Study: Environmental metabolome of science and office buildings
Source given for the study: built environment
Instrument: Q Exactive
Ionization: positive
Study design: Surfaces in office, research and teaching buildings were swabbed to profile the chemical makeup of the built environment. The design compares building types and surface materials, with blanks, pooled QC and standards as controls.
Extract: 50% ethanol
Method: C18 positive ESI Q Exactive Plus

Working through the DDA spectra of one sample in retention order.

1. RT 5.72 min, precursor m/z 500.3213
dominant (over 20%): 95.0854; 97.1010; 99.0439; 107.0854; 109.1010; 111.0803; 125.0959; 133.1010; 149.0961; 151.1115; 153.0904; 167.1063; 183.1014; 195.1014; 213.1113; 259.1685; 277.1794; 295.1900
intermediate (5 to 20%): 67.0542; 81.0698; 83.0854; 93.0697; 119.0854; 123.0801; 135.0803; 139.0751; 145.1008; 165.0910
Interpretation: C26H46NO8+; most likely C26H42O8 as [M+NH4]+. No structure assigned.
Peak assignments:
- 67.0542 C5H7+
- 81.0698 C6H9+
- 83.0854 C6H11+
- 93.0697 C7H9+
- 95.0854 C7H11+
- 97.1010 C7H13+
- 99.0439 C5H7O2+
- 107.0854 C8H11+
- 109.1010 C8H13+
- 111.0803 C7H11O+
- 119.0854 C9H11+
- 133.1010 C10H13+
- 135.0803 C9H11O+
- 139.0751 C8H11O2+
- 145.1008 C11H13+
- 149.0961 C10H13O+
- 151.1115 C10H15O+
- 153.0904 C9H13O2+
- 165.0910 C10H13O2+
- 167.1063 C10H15O2+
- 183.1014 C10H15O3+
- 195.1014 C11H15O3+
- 213.1113 C11H17O4+
- 259.1685 C17H23O2+
- 277.1794 C17H25O3+
- 295.1900 C17H27O4+

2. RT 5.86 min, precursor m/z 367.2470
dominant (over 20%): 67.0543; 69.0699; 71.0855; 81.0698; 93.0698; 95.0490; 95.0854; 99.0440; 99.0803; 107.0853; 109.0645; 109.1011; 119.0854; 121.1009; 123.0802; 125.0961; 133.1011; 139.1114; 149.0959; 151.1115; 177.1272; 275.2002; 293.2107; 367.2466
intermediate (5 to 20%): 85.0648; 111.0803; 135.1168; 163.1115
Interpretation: Ion formula probably C21H35O5+.
Peak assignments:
- 67.0543 C5H7+
- 69.0699 C5H9+
- 71.0855 C5H11+
- 81.0698 C6H9+
- 85.0648 C5H9O+
- 93.0698 C7H9+
- 95.0490 C6H7O+
- 95.0854 C7H11+
- 99.0440 C5H7O2+
- 99.0803 C6H11O+
- 107.0853 C8H11+
- 109.0645 C7H9O+
- 109.1011 C8H13+
- 111.0803 C7H11O+
- 119.0854 C9H11+
- 133.1011 C10H13+
- 135.1168 C10H15+
- 139.1114 C9H15O+
- 149.0959 C10H13O+
- 151.1115 C10H15O+
- 163.1115 C11H15O+
- 177.1272 C12H17O+ (C9H18O4 lost)
- 275.2002 C18H27O2+ (C3H8O3 lost)
- 293.2107 C18H29O3+ (C3H6O2 lost)
- 367.2466 C21H35O5+ precursor

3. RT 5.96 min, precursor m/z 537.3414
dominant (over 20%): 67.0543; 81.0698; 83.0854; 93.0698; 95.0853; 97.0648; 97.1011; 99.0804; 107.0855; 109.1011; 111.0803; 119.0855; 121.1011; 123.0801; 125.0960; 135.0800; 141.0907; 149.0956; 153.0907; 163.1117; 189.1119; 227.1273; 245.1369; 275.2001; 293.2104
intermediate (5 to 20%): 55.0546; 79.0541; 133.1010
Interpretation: Ion formula C30H49O8+; adduct and structure open.
Peak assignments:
- 55.0546 C4H7+
- 67.0543 C5H7+
- 79.0541 C6H7+
- 81.0698 C6H9+
- 83.0854 C6H11+
- 93.0698 C7H9+
- 95.0853 C7H11+
- 97.0648 C6H9O+
- 97.1011 C7H13+
- 99.0804 C6H11O+
- 107.0855 C8H11+
- 109.1011 C8H13+
- 111.0803 C7H11O+
- 119.0855 C9H11+
- 133.1010 C10H13+
- 135.0800 C9H11O+
- 141.0907 C8H13O2+
- 149.0956 C10H13O+
- 153.0907 C9H13O2+
- 163.1117 C11H15O+
- 189.1119 C9H17O4+
- 227.1273 C12H19O4+
- 275.2001 C18H27O2+
- 293.2104 C18H29O3+

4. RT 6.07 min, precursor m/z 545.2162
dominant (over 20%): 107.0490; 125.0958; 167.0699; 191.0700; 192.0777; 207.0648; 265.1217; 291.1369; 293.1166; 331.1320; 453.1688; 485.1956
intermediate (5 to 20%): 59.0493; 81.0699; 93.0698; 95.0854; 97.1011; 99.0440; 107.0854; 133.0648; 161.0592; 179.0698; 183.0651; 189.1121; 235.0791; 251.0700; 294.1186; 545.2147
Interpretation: Ion formula C32H33O8+; adduct and structure open.
Peak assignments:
- 59.0493 C3H7O+
- 81.0699 C6H9+
- 93.0698 C7H9+
- 95.0854 C7H11+
- 97.1011 C7H13+
- 99.0440 C5H7O2+
- 107.0490 C7H7O+
- 107.0854 C8H11+
- 133.0648 C9H9O+
- 161.0592 C10H9O2+
- 167.0699 C9H11O3+
- 179.0698 C10H11O3+
- 183.0651 C9H11O4+
- 189.1121 C9H17O4+
- 191.0700 C11H11O3+
- 192.0777 C11H12O3+•
- 207.0648 C11H11O4+
- 251.0700 C16H11O3+
- 265.1217 C18H17O2+
- 291.1369 C20H19O2+
- 293.1166 C19H17O3+
- 331.1320 C22H19O3+
- 453.1688 C29H25O5+ (C3H8O3 lost)
- 485.1956 C30H29O6+ (C2H4O2 lost)
- 545.2147 C32H33O8+ precursor

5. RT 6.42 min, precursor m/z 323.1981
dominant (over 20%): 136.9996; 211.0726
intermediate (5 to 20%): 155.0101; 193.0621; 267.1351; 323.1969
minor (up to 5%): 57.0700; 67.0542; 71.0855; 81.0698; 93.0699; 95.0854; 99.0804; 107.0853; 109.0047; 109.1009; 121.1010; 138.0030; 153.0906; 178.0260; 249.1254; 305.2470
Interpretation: Ion formula C17H32KO3+; adduct and structure open. This ion alone may not settle the call.
Peak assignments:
- 136.9996 C5H6KO2+ (C12H26O lost)
- 155.0101 C5H8KO3+ (C12H24 lost)
- 193.0621 C9H14KO2+ (C8H18O lost)
- 211.0726 C9H16KO3+ (C8H16 lost)
- 267.1351 C13H24KO3+ (C4H8 lost)
- 323.1969 C17H32KO3+ precursor

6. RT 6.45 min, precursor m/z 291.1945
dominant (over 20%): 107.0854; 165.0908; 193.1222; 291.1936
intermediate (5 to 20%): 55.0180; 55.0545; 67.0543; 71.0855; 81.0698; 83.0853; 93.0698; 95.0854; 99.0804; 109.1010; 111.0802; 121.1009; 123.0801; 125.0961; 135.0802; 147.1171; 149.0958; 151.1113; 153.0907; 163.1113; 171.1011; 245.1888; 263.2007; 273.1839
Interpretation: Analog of FA 18:4; mass difference +13.9793, +O -H2. (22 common, 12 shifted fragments) Ion C18H27O3+, neutral C18H26O3. The scaffold is a hypothesis.
Peak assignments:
- 55.0180 C3H3O+
- 55.0545 C4H7+
- 67.0543 C5H7+
- 71.0855 C5H11+
- 81.0698 C6H9+
- 83.0853 C6H11+
- 93.0698 C7H9+ (C11H18O3 lost)
- 95.0854 C7H11+ (C11H16O3 lost)
- 99.0804 C6H11O+ (C12H16O2 lost)
- 107.0854 C8H11+ (C10H16O3 lost)
- 109.1010 C8H13+ (C10H14O3 lost)
- 111.0802 C7H11O+ (C11H16O2 lost)
- 135.0802 C9H11O+ (C9H16O2 lost)
- 147.1171 C11H15+ (C7H12O3 lost)
- 149.0958 C10H13O+ (C8H14O2 lost)
- 151.1113 C10H15O+ (C8H12O2 lost)
- 163.1113 C11H15O+ (C7H12O2 lost)
- 165.0908 C10H13O2+ (C8H14O lost)
- 193.1222 C12H17O2+ (C6H10O lost)
- 273.1839 C18H25O2+ (H2O lost)
- 291.1936 C18H27O3+ precursor

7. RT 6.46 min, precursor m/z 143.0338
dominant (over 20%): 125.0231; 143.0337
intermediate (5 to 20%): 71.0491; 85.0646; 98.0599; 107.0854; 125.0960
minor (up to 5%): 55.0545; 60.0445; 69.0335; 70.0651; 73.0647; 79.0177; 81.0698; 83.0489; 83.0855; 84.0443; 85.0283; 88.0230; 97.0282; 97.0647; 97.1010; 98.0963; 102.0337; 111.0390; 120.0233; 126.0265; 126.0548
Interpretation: C6H7O4+; most likely C6H6O4 as [M+H]+. No structure assigned.
Peak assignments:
- 55.0545 C4H7+ (C2O4 lost)
- 69.0335 C4H5O+ (C2H2O3 lost)
- 71.0491 C4H7O+ (C2O3 lost)
- 79.0177 C5H3O+ (CH2O2 + H2O lost)
- 85.0283 C4H5O2+ (C2H2O2 lost)
- 97.0282 C5H5O2+ (CH2O2 lost)
- 125.0231 C6H5O3+ (H2O lost)
- 143.0337 C6H7O4+ precursor

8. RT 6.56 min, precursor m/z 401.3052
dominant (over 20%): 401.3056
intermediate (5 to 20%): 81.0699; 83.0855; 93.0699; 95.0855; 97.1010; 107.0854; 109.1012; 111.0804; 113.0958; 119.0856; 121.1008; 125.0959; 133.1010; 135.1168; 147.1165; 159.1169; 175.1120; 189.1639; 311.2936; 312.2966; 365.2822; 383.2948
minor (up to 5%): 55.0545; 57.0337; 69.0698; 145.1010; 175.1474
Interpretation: Ion formula probably C26H41O3+.
Peak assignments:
- 55.0545 C4H7+
- 57.0337 C3H5O+
- 69.0698 C5H9+
- 81.0699 C6H9+
- 83.0855 C6H11+
- 93.0699 C7H9+
- 95.0855 C7H11+
- 97.1010 C7H13+
- 107.0854 C8H11+
- 109.1012 C8H13+
- 111.0804 C7H11O+
- 113.0958 C7H13O+
- 119.0856 C9H11+
- 133.1010 C10H13+
- 135.1168 C10H15+
- 145.1010 C11H13+
- 147.1165 C11H15+
- 159.1169 C12H15+
- 175.1120 C12H15O+
- 175.1474 C13H19+
- 189.1639 C14H21+
- 365.2822 C26H37O+ (2 H2O lost)
- 383.2948 C26H39O2+ (H2O lost)
- 401.3056 C26H41O3+ precursor
Structure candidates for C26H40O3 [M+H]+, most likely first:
- Inecalcitol, CC(CC#CC(C)(C)O)C1CCC2C(=CC=C3CC(O)CC(O)C3)CCCC21C: 21%
- CCC(=O)CCC(C)C1CCC2C3C(=O)C=C4CC(O)CCC4(C)C3CCC12C (in silico): 5%
- CC(=O)C(C)CC(C)C1CCC2C3C(=O)CC4CC(=O)CCC4(C)C3CCC12C: 5%
- CC=C1C(=O)C2C(CCC3(C)C(C(C)CCC=O)CCC23)C2(C)CCC(O)CC12: 4%
- none of these: 65%

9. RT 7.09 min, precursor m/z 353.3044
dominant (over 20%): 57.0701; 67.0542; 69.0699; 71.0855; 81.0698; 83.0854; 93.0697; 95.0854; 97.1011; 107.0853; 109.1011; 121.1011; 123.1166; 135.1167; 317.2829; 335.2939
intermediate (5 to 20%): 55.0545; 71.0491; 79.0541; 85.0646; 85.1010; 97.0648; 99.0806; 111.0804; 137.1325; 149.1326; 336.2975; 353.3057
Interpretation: Ion formula C22H41O3+; adduct and structure open.
Peak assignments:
- 55.0545 C4H7+
- 57.0701 C4H9+
- 67.0542 C5H7+
- 69.0699 C5H9+
- 71.0491 C4H7O+
- 71.0855 C5H11+
- 79.0541 C6H7+
- 81.0698 C6H9+
- 83.0854 C6H11+
- 85.0646 C5H9O+
- 85.1010 C6H13+
- 93.0697 C7H9+
- 95.0854 C7H11+
- 97.0648 C6H9O+
- 97.1011 C7H13+
- 99.0806 C6H11O+
- 107.0853 C8H11+
- 109.1011 C8H13+
- 111.0804 C7H11O+
- 123.1166 C9H15+
- 135.1167 C10H15+
- 137.1325 C10H17+
- 149.1326 C11H17+
- 317.2829 C22H37O+ (2 H2O lost)
- 335.2939 C22H39O2+ (H2O lost)
- 353.3057 C22H41O3+ precursor

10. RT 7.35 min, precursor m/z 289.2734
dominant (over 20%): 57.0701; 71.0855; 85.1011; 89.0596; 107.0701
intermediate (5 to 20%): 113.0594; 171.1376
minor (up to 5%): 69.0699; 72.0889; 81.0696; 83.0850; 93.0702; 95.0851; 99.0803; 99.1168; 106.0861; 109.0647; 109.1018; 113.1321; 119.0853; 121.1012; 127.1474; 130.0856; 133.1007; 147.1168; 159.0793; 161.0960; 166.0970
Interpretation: C17H37O3+; most likely C17H36O3 as [M+H]+. No structure assigned. Class: Organooxygen compounds.
Peak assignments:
- 57.0701 C4H9+
- 71.0855 C5H11+
- 81.0696 C6H9+
- 85.1011 C6H13+
- 99.1168 C7H15+ (C10H22O3 lost)
- 107.0701 C4H11O3+ (C13H26 lost)
Structure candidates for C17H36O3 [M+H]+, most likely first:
- 2-(2-tridecoxyethoxy)ethanol, CCCCCCCCCCCCCOCCOCCO: 27%
- none of these: 73%

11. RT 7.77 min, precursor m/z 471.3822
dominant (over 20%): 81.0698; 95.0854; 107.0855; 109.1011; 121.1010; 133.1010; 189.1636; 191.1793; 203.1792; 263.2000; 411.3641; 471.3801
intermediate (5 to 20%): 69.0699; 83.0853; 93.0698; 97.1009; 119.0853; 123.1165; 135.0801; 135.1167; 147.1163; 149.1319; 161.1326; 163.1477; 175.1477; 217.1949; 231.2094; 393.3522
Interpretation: Ion formula C31H51O3+; adduct and structure open. Class: Prenol lipids.
Peak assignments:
- 69.0699 C5H9+
- 81.0698 C6H9+
- 83.0853 C6H11+
- 93.0698 C7H9+
- 95.0854 C7H11+
- 97.1009 C7H13+
- 107.0855 C8H11+
- 109.1011 C8H13+
- 119.0853 C9H11+
- 123.1165 C9H15+
- 133.1010 C10H13+
- 135.0801 C9H11O+
- 135.1167 C10H15+
- 147.1163 C11H15+
- 149.1319 C11H17+
- 161.1326 C12H17+
- 163.1477 C12H19+
- 175.1477 C13H19+
- 189.1636 C14H21+
- 191.1793 C14H23+
- 203.1792 C15H23+
- 217.1949 C16H25+
- 231.2094 C17H27+
- 263.2000 C17H27O2+
- 393.3522 C29H45+ (C2H6O3 lost)
- 471.3801 C31H51O3+ precursor

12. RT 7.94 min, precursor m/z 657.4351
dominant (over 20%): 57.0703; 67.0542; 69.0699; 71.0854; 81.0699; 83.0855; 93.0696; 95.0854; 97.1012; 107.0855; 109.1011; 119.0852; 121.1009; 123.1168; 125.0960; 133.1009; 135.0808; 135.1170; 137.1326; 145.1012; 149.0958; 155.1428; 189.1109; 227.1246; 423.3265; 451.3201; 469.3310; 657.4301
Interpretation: No annotation.

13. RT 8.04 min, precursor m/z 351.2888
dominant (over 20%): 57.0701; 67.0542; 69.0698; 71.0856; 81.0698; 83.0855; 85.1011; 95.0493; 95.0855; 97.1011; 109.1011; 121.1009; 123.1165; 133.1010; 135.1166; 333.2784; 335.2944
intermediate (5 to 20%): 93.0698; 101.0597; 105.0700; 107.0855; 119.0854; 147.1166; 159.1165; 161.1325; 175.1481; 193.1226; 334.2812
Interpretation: Ion formula C22H39O3+; adduct and structure open.
Peak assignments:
- 57.0701 C4H9+
- 67.0542 C5H7+
- 69.0698 C5H9+
- 71.0856 C5H11+
- 81.0698 C6H9+
- 83.0855 C6H11+
- 85.1011 C6H13+
- 93.0698 C7H9+
- 95.0493 C6H7O+
- 95.0855 C7H11+
- 97.1011 C7H13+
- 101.0597 C5H9O2+
- 105.0700 C8H9+
- 107.0855 C8H11+
- 109.1011 C8H13+
- 119.0854 C9H11+
- 123.1165 C9H15+
- 133.1010 C10H13+
- 135.1166 C10H15+
- 147.1166 C11H15+
- 159.1165 C12H15+ (C10H24O3 lost)
- 161.1325 C12H17+ (C10H22O3 lost)
- 175.1481 C13H19+ (C9H20O3 lost)
- 193.1226 C12H17O2+ (C10H22O lost)
- 333.2784 C22H37O2+ (H2O lost)

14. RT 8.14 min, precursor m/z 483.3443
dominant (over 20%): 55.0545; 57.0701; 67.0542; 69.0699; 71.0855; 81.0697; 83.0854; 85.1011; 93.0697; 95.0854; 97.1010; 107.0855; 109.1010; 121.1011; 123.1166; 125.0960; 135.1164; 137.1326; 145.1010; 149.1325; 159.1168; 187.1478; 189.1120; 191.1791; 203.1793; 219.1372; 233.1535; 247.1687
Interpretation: Ion formula C29H48NaO4+; adduct and structure open. This ion alone may not settle the call.
Peak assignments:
- 55.0545 C4H7+
- 57.0701 C4H9+
- 67.0542 C5H7+
- 69.0699 C5H9+
- 71.0855 C5H11+
- 81.0697 C6H9+
- 83.0854 C6H11+
- 85.1011 C6H13+
- 93.0697 C7H9+
- 95.0854 C7H11+
- 97.1010 C7H13+
- 107.0855 C8H11+
- 109.1010 C8H13+
- 123.1166 C9H15+
- 135.1164 C10H15+
- 137.1326 C10H17+
- 145.1010 C11H13+
- 149.1325 C11H17+
- 159.1168 C12H15+
- 187.1478 C14H19+
- 189.1120 C9H17O4+
- 191.1791 C14H23+
- 203.1793 C15H23+
- 219.1372 C14H19O2+
- 233.1535 C15H21O2+
- 247.1687 C16H23O2+

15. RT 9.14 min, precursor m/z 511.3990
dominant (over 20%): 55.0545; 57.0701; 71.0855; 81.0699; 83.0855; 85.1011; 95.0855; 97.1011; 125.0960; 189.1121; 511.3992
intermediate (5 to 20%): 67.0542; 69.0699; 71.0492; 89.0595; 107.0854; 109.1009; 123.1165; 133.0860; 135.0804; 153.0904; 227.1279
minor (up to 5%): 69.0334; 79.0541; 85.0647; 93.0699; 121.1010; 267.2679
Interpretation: Ion formula probably C30H55O6+. Class: Glycerolipids.
Peak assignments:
- 55.0545 C4H7+
- 57.0701 C4H9+
- 67.0542 C5H7+
- 69.0334 C4H5O+
- 69.0699 C5H9+
- 71.0492 C4H7O+
- 71.0855 C5H11+
- 79.0541 C6H7+
- 81.0699 C6H9+
- 83.0855 C6H11+
- 85.0647 C5H9O+
- 85.1011 C6H13+
- 93.0699 C7H9+
- 95.0855 C7H11+
- 97.1011 C7H13+
- 107.0854 C8H11+
- 109.1009 C8H13+
- 123.1165 C9H15+
- 135.0804 C9H11O+
- 153.0904 C9H13O2+
- 189.1121 C9H17O4+
- 227.1279 C12H19O4+
- 267.2679 C18H35O+
- 511.3992 C30H55O6+ precursor

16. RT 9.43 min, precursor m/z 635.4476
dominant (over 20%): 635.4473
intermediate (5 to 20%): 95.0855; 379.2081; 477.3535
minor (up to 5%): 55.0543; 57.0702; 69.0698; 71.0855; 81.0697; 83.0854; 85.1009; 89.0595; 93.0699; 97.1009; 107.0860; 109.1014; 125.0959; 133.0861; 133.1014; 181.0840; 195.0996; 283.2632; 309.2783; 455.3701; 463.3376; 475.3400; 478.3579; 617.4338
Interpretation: C35H64NaO8+; most likely C35H64O8 as [M+Na]+. No structure assigned.
Peak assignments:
- 55.0543 C4H7+
- 57.0702 C4H9+
- 69.0698 C5H9+
- 71.0855 C5H11+
- 81.0697 C6H9+
- 83.0854 C6H11+
- 85.1009 C6H13+
- 93.0699 C7H9+
- 95.0855 C7H11+
- 97.1009 C7H13+
- 107.0860 C8H11+
- 109.1014 C8H13+
- 133.1014 C10H13+
- 181.0840 C8H14NaO3+
- 195.0996 C9H16NaO3+
- 283.2632 C18H35O2+
- 309.2783 C20H37O2+
- 379.2081 C19H32NaO6+
- 455.3701 C25H52NaO5+ (C10H12O3 lost)
- 463.3376 C26H48NaO5+ (C9H16O3 lost)
- 475.3400 C27H48NaO5+ (C8H16O3 lost)
- 477.3535 C27H50NaO5+ (C8H14O3 lost)
- 635.4473 C35H64NaO8+ precursor

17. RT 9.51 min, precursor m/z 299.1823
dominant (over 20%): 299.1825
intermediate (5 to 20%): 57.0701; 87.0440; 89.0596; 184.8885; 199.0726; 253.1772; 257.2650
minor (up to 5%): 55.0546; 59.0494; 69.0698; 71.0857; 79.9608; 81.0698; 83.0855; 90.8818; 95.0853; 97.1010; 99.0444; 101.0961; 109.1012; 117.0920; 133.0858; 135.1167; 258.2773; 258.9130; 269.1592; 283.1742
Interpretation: C14H28NaO5+; most likely C14H28O5 as [M+Na]+. No structure assigned. This ion alone may not settle the call.
Peak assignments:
- 55.0546 C4H7+
- 57.0701 C4H9+
- 59.0494 C3H7O+
- 69.0698 C5H9+
- 71.0857 C5H11+
- 81.0698 C6H9+
- 83.0855 C6H11+
- 87.0440 C4H7O2+
- 89.0596 C4H9O2+
- 95.0853 C7H11+
- 97.1010 C7H13+
- 99.0444 C5H7O2+
- 101.0961 C6H13O+ (C8H15NaO4 lost)
- 109.1012 C8H13+ (C6H15NaO5 lost)
- 133.0858 C6H13O3+ (C8H15NaO2 lost)
- 135.1167 C10H15+ (C4H13NaO5 lost)
- 253.1772 C13H26NaO3+ (CH2O2 lost)
- 299.1825 C14H28NaO5+ precursor

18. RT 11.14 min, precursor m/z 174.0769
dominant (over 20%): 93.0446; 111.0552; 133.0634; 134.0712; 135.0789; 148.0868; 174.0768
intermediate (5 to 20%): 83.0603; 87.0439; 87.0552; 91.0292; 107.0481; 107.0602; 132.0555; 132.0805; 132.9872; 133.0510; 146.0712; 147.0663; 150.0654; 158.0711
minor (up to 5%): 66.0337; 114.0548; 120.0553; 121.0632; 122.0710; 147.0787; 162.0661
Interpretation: Ion formula C8H8N5+; adduct and structure open. May be an in-source fragment.
Peak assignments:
- 66.0337 C4H4N+ (C4H4N4 lost)
- 91.0292 C5H3N2+ (C3H5N3 lost)
- 93.0446 C5H5N2+ (C3H3N3 lost)
- 107.0602 C6H7N2+ (C2HN3 lost)
- 120.0553 C6H6N3+ (C2H2N2 lost)
- 132.0555 C7H6N3+ (CH2N2 lost)
- 133.0510 C6H5N4+ (C2H3N lost)
- 133.0634 C7H7N3+•
- 134.0712 C7H8N3+ (CN2 lost)
- 147.0663 C7H7N4+ (HCN lost)
- 174.0768 C8H8N5+ precursor
